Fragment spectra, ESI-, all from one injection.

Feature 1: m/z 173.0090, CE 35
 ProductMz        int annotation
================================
    64.047         16
    85.029        100 C4H5O2- (C2O4 lost)
    92.937         18
   125.924         20
   126.908         16
   128.878         25
Annotation: C6H5O6-; most likely C6H6O6 as [M-H]-. No structure assigned. Class: Carboxylic acids and derivatives. RT 107 s.
Structure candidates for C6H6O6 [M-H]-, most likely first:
Aconitic acid, O=C(O)C=C(CC(=O)O)C(=O)O: 0.48
[(1E,3E)-4-carboxyoxybuta-1,3-dienyl] hydrogen carbonate, O=C(O)OC=CC=COC(=O)O: 0.04
none of these: 0.48

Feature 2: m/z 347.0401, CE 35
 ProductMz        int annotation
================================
    78.959        100 O3P- metaphosphate
    96.969         30 H2O4P- dihydrogen phosphate
   134.047         10
   135.031          1
   135.044          1
   135.050          5
   138.980          2 C2H4O5P-
   150.980          2 C3H4O5P- (C7H8N4O3 lost)
   211.001          2 C5H8O7P- (piece *C1OC(COP(=O)(O)O)C(O)C1O)
Annotation: Putatively Inosine-5'-monophosphate (C10H13N4O8P, [M-H]-): O=c1[nH]cnc2c1ncn2C1OC(COP(=O)(O)O)C(O)C1O A positional isomer or stereoisomer could give the same spectrum. Belongs to Purine nucleotides. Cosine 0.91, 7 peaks. RT 73 s.

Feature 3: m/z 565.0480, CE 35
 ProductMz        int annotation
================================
    78.959         65     O3P-
    96.969         38   H2O4P-
   111.020          6 C4H3N2O2-
   138.980          4 C2H4O5P-
   150.980          5 C3H4O5P-
   158.925         15
   164.035          1 C8H6NO3-
   174.980          2 C5H4O5P-
   176.936          1
   192.991          2 C5H6O6P-
   211.001         11 C5H8O7P-
   241.012         17 C6H10O8P-
   272.957          8 C5H7O9P2-
   280.023          4 C8H11NO8P-
   305.017          3 C9H10N2O8P-
   320.978          6 C6H11O11P2-
   322.046          2
   323.028        100 C9H12N2O9P-
   324.032          2
   338.837          1
   384.984          9 C9H11N2O11P2- (C6H12O6 lost)
   402.996          2 C9H13N2O12P2- (C6H10O5 lost)
   565.048         45 precursor
Annotation: Putatively Uridine diphosphate glucose (C15H24N2O17P2, [M-H]-): O=c1nc(O)ccn1C1OC(COP(=O)(O)OP(=O)(O)OC2OC(CO)C(O)C(O)C2O)C(O)C1O A positional isomer or stereoisomer could give the same spectrum. Belongs to Nucleosides, nucleotides, and analogues / Pyrimidine nucleotides. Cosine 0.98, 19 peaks. RT 47 s.

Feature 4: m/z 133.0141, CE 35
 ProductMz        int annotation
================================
    59.014          3
    71.014         96 C3H3O2- (CH2O3 lost)
    72.993         27 C2HO3- (C2H4O2 lost)
    78.959          3
    87.009          3
    89.024          8 C3H5O3- (CO2 lost)
    96.969          3
   115.003        100 C4H3O4- (H2O lost)
   133.014         24 precursor
Annotation: The ion is C4H5O5-. Class: Hydroxy acids and derivatives. RT 53 s.

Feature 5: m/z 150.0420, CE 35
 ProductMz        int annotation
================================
    66.010         49
    78.009          9 C3N3- (C2H4N2O lost)
   126.030         20
   133.015        100
   150.042         38 precursor
Annotation: C5H5N5O, seen as [M-H]-; assigned to guanine, Nc1nc(O)c2[nH]cnc2n1. Class: Imidazopyrimidines. RT 72 s.
Structure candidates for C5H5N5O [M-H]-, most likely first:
guanine, Nc1nc(O)c2[nH]cnc2n1: 0.90
none of these: 0.10

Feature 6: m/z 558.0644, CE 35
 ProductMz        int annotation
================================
    78.959         91     O3P-
    96.969         40   H2O4P-
   134.047          8  C5H4N5-
   138.980          2 C2H4O5P-
   150.980          6 C3H4O5P-
   158.925         22
   174.980          2 C5H4O5P-
   176.936          2
   192.991          5 C5H6O6P-
   211.001         10 C5H8O7P-
   230.946          4 C3H5O8P2-
   272.957          6 C5H7O9P2-
   290.968          3 C5H9O10P2-
   328.045          3 C10H11N5O6P-
   346.056        100 C10H13N5O7P-
   347.059          3
   408.011          6 C10H12N5O9P2- (C5H10O5 lost)
   426.022          2 C10H14N5O10P2- (C5H8O4 lost)
   498.042          1
   558.064         65 precursor
Annotation: [M-H]-, C15H23N5O14P2, Nc1ncnc2c1ncn2C1OC(COP(=O)(O)OP(=O)(O)OCC2OC(O)C(O)C2O)C(O)C1O, Adenosine 5'-diphosphoribose [level 2] The isomer Nc1ncnc2c1ncn2C1OC(COP(=O)(O)OP(=O)(O)OCC(O)C(O)C(O)C=O)C(O)C1O fits about as well. Compound class: Nucleosides, nucleotides, and analogues / Purine nucleotides. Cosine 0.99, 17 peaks. RT 49 s.

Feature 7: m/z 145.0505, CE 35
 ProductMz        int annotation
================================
    57.034        100 C3H5O- (C3H4O3 lost)
    59.013         16 C2H3O2- (C4H6O2 lost)
    71.013         16
    71.050         32
    73.029         13
    81.034          9
    83.050         48 C5H7O- (CH2O3 lost)
    85.029         15 C4H5O2- (C2H4O2 lost)
    95.002          6
    99.045         24 C5H7O2- (CH2O2 lost)
   100.933         27
   101.060         40 C5H9O2- (CO2 lost)
   101.942          6
   104.006          6
   127.040         52 C6H7O3- (H2O lost)
   128.867          6
   130.825          6
   145.050         58 precursor
Annotation: Level 3: related to the [M-H]- ion of 3-Hydroxyglutaric acid, O=C(O)CC(O)CC(=O)O, with +CH2 -O (-1.9793 Da). 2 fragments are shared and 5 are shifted. Formula C6H10O4, [M-H]-. The formula is firmer than the structure. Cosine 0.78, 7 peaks. RT 225 s.

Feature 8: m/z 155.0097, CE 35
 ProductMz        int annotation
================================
    67.030          3
    68.014          2
    78.959          3
    96.969          1
   111.020        100 C4H3N2O2- (CO2 lost)
Annotation: C5H3N2O4-; most likely C5H4N2O4 as [M-H]-. No structure assigned. RT 53 s.
Structure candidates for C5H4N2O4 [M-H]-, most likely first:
Orotic acid, O=C(O)c1cc(O)nc(O)n1: 0.33
none of these: 0.67

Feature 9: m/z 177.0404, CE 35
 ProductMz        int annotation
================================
    57.034          5 C3H5O- (C3H4O5 lost)
    59.013          8 C2H3O2- (C4H6O4 lost)
    65.009          2
    73.029          3 C3H5O2- (C3H4O4 lost)
    74.102          2
    84.872          2
    87.009        100 C3H3O3- (C3H6O3 lost)
    90.076          2
    92.995          5
   105.019          9
   125.868          2
   129.019          8 C5H5O4- (CH4O2 lost)
   131.098          3
   141.868          3
   150.936          3
   177.039          3 precursor
Annotation: Tentative: 2-keto-3-deoxy-d-gluconic acid (C6H10O6, [M-H]-), O=C(O)C(=O)CC(O)C(O)CO, or a close isomer. Compound class: Organic acids and derivatives > Keto acids and derivatives. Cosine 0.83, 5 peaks. RT 50 s.

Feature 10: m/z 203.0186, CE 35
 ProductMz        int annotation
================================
    65.014          4 C3HN2- (C3H3N2NaO3 lost)
    92.025         55 C4H2N3- (C2H2NNaO3 lost)
   123.878          4
   135.031        100 C5H3N4O- (CHNaO2 lost)
Annotation: C6H4N4NaO3-; most likely C5H4N4O as [M-H+HCOONa]-. No structure assigned. Class: Imidazopyrimidines. Another ion of the same compound would help confirm this. RT 105 s.

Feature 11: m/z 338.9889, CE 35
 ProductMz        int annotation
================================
    77.020          1
    78.959         40     O3P-
    87.904          1
    96.969        100   H2O4P-
   138.980          3
   150.980          2
   153.924          1
   158.925          6
   168.203          1
   168.990          2
   176.935          5
   237.928          1
   240.725          1
   241.012          7 C6H10O8P- (H3PO4 lost)
   265.308          1
   282.228          1
   313.724          1
   338.988          8 precursor
Annotation: C6H13O12P2-; most likely C6H14O12P2 as [M-H]-. No structure assigned. Class: Organooxygen compounds. RT 54 s.
Structure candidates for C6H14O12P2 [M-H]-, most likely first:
Fosfructose, O=P(O)(O)OCC1OC(O)(COP(=O)(O)O)C(O)C1O: 0.30
1,6-di-O-phosphono-fructose, O=C(COP(=O)(O)O)C(O)C(O)C(O)COP(=O)(O)O: 0.14
Fructose 2,6-bisphosphate, O=P(O)(O)OCC1OC(CO)(OP(=O)(O)O)C(O)C1O: 0.13
none of these: 0.43

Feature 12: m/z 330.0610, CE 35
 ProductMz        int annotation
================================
    70.897          3
    78.959        100 O3P- metaphosphate
    96.969         28 H2O4P- dihydrogen phosphate
   117.935          3
   128.964          3
   134.047         62 C5H4N5- deprotonated adenine
   136.182          3
   172.954          9
   176.996         16 C5H6O5P- (C5H7N5O lost)
   189.957          4
   195.006         31 C5H8O6P- (piece *C1CC(O)C(COP(=O)(O)O)O1)
   216.944          4
   219.977          3
   318.292          3
   330.061         16 precursor
Annotation: C10H14N5O6P, seen as [M-H]-. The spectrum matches Deoxyadenosine monophosphate, Nc1ncnc2c1ncn2C1CC(O)C(COP(=O)(O)O)O1 (MSI level 2). Stereochemistry is not determined. (Nucleosides, nucleotides, and analogues > Purine nucleotides). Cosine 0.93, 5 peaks. RT 128 s.

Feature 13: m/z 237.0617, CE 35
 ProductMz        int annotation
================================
    52.066          1
    57.034          5 C3H5O- (C5H8O7 lost)
    59.013          2
    78.958          2
    85.029          3
    87.008        100 C3H3O3- (C5H10O5 lost)
    95.939          1
    96.969          3
    97.964          1
   103.122          1
   129.019         19 C5H5O4- (C3H8O4 lost)
   173.926          1
   219.989          1
   237.061          2 precursor
Annotation: The ion is C8H13O8-. RT 46 s.

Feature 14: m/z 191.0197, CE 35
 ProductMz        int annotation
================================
    57.034          3 C3H5O- (C3H2O6 lost)
    58.959          4
    67.019          6 C4H3O- (C2H4O6 lost)
    85.029         33 C4H5O2- (C2H2O5 lost)
    87.009         62 C3H3O3- (C3H4O4 lost)
    87.925          1
   102.949         14
   111.008        100 C5H3O3- (CH4O4 lost)
   129.019          4 C5H5O4- (CH2O3 lost)
   146.938          2
   191.019          6 precursor
Annotation: [M-H]-, C6H8O7, O=C(O)CC(O)(CC(=O)O)C(=O)O, Citric acid [level 2]. Compound class: Carboxylic acids and derivatives. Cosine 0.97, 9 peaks. RT 90 s.

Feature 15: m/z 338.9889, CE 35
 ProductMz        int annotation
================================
    60.002          5
    78.959         37     O3P-
    96.969        100   H2O4P-
   158.925          9
   234.903          5
   241.012          9 C6H10O8P- (H3PO4 lost)
   338.989          8 precursor
Annotation: C6H13O12P2-; most likely C6H14O12P2 as [M-H]-. No structure assigned. Class: Organooxygen compounds. RT 160 s.
Structure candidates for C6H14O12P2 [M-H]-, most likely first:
Fosfructose, O=P(O)(O)OCC1OC(O)(COP(=O)(O)O)C(O)C1O: 0.30
1,6-di-O-phosphono-fructose, O=C(COP(=O)(O)O)C(O)C(O)C(O)COP(=O)(O)O: 0.14
Fructose 2,6-bisphosphate, O=P(O)(O)OCC1OC(CO)(OP(=O)(O)O)C(O)C1O: 0.13
none of these: 0.43

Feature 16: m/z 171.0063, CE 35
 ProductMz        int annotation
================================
    78.959        100 O3P- (C3H8O3 lost)
    96.969          7 H2O4P- (C3H6O2 lost)
   117.980          1
   126.881          8
   171.006          4 precursor
Annotation: C3H8O6P-; most likely C3H9O6P as [M-H]-. No structure assigned. RT 48 s.
Structure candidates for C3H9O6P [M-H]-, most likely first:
Glycerol 3-phosphate, O=P(O)(O)OCC(O)CO: 0.32
Glycerol 2-phosphate, O=P(O)(O)OC(CO)CO: 0.13
1,1-dihydroxypropan-2-yl dihydrogen phosphate, CC(OP(=O)(O)O)C(O)O: 0.03
none of these: 0.52

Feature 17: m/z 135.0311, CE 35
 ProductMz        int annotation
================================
    65.014         28 C3HN2- (C2H2N2O lost)
    66.009         10
    68.025          1
    89.024          5
    92.025        100 C4H2N3- (HNCO lost)
    93.009          1
   106.028          2
   133.015          3
   135.031         57 precursor
Annotation: The ion is C5H3N4O-. Class: Imidazopyrimidines. RT 102 s.

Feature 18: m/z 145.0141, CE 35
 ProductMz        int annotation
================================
    57.034         10 C3H5O- (C2O4 lost)
    73.029         14 C3H5O2- (C2O3 lost)
    83.013          4
   100.933          5
   101.024        100 C4H5O3- (CO2 lost)
   145.014          6 precursor
Annotation: The ion is C5H5O5-. RT 65 s.

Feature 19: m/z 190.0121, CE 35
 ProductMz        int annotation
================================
    58.959         13
    61.988         21
    78.035         20 C5H4N- (C2HNaO4 lost)
    84.942          3
    97.887          4
   100.933          4
   101.951          9
   102.949         26
   103.947          3
   122.024        100 C6H4NO2- (CHNaO2 lost)
   127.870          4
   143.865         44
   157.887          4
   161.875         13
Annotation: The ion is C7H5NNaO4-. Another ion of the same compound would help confirm this. RT 84 s.

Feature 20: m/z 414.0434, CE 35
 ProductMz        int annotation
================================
    52.972          1
    62.041          1
    78.959         97     O3P-
    85.887          2
    95.880          2
    96.969         31   H2O4P-
   112.010          2
   134.047         38
   138.980          2
   150.980          6
   192.991          3
   197.169          2
   211.001          8
   223.037          2
   301.260          2
   346.056        100 C10H13N5O7P- (CHNaO2 lost)
   347.058          6
   368.038         11 C10H12N5NaO7P- (CH2O2 lost)
Annotation: The ion is C11H14N5NaO9P-. Class: Purine nucleotides. Another ion of the same compound would help confirm this. RT 73 s.

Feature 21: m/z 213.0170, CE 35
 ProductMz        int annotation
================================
    78.959        100 O3P- (C5H10O4 lost)
    83.916          2
    96.969         67 H2O4P- (C5H8O3 lost)
   123.877          2
   138.980         13 C2H4O5P- (C3H6O2 lost)
Annotation: The ion is C5H10O7P-. RT 48 s.

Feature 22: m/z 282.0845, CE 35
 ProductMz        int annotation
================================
    82.041          1  C3H4N3-
   107.036          4 C4H3N4- (C6H9NO5 lost)
   108.020         10 C4H2N3O- (C6H10N2O4 lost)
   126.031          5 C4H4N3O2- (C6H8N2O3 lost)
   133.015         36
   150.042        100 C5H4N5O- (piece *n1cnc2c(=O)nc(N)[nH]c21)
   282.084         10 precursor
Annotation: Level 2: Guanosine | C10H13N5O5 | [M-H]- | Nc1nc(=O)c2ncn(C3OC(CO)C(O)C3O)c2[nH]1 Stereochemistry is not determined. Class: Purine nucleosides. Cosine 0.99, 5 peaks. RT 236 s.

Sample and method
Organism or sample type: Vibrio cholerae
MS platform: Thermo Fusion Orbitrap
This injection: strain: N16961 background; genotype: wild type; material: bacterial cells; method: rp neg; sample source: Bacterial origin
Study: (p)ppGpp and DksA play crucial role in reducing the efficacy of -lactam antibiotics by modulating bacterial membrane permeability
